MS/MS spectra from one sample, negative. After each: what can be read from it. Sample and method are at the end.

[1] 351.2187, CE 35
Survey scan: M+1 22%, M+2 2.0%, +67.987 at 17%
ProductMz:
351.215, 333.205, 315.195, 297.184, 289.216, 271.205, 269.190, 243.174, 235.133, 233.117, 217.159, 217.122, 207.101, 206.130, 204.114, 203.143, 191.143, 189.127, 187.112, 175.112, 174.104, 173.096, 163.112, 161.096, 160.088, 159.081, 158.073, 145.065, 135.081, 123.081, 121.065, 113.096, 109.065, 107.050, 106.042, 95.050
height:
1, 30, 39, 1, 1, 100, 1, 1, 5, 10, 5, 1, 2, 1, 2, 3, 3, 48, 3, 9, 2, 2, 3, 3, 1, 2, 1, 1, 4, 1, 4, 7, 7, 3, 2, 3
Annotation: Putatively Prostaglandin E2 (C20H32O5, [M-H]-): CCCCCC(O)C=CC1C(O)CC(=O)C1CC=CCCCC(=O)O Could also be prostaglandin h2 (CCCCCC(O)C=CC1C2CC(OO2)C1CC=CCCCC(=O)O). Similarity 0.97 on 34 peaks. Retention 563 s.
Assigned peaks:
351.215 = C20H31O5- (precursor)
333.205 = C20H29O4- loss of H2O
315.195 = C20H27O3- loss of 2 H2O
297.184 = C20H25O2- loss of 3 H2O
289.216 = C19H29O2- loss of CH2O3
271.205 = C19H27O- loss of CH4O4
243.174 = C17H23O- loss of C3H8O4
235.133 = C14H19O3- loss of C6H12O2
233.117 = C14H17O3- loss of C6H14O2
217.159 = C15H21O- loss of C5H10O4
217.122 = C14H17O2- loss of C6H14O3
207.101 = C12H15O3- loss of C8H16O2
203.143 = C14H19O- loss of C6H12O4
191.143 = C13H19O- loss of C7H12O4
189.127 = C13H17O- loss of C7H14O4
187.112 = C13H15O- loss of C7H16O4
175.112 = C12H15O- loss of C8H16O4
173.096 = C12H13O- loss of C8H18O4
163.112 = C11H15O- loss of C9H16O4
161.096 = C11H13O- loss of C9H18O4
159.081 = C11H11O- loss of C9H20O4
145.065 = C10H9O-
135.081 = C9H11O-
121.065 = C8H9O-
113.096 = C7H13O-
109.065 = C7H9O-
107.050 = C7H7O-
95.050 = C6H7O-

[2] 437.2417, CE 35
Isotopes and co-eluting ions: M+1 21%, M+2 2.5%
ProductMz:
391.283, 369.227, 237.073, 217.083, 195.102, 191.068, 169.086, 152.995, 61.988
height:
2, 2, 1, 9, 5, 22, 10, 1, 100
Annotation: No confident match or formula. Retention 570 s.

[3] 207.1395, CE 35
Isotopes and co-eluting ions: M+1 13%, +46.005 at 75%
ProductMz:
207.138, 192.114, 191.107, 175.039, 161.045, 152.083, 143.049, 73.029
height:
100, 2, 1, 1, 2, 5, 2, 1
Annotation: Ion C13H19O2-, likely [M-H]- of C13H20O2; structure open. Retention 574 s.
Assigned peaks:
207.138 = C13H19O2- (precursor)
192.114 = C12H16O2-•
191.107 = C12H15O2- loss of CH4
152.083 = C9H12O2-•
73.029 = C3H5O2- loss of C10H14

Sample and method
Species: Homo sapiens
Instrument: Thermo Fusion Tribrid Orbitrap
Study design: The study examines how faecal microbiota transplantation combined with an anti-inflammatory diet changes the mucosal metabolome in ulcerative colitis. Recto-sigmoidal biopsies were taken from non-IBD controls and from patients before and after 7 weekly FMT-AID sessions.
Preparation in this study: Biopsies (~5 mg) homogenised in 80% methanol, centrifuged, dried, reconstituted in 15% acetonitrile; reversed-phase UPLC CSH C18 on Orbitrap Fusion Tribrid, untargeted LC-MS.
Material: colon biopsy
Treatment: none (non-IBD control)
Clinical group: non-IBD control
Run details: factor: Control
Project: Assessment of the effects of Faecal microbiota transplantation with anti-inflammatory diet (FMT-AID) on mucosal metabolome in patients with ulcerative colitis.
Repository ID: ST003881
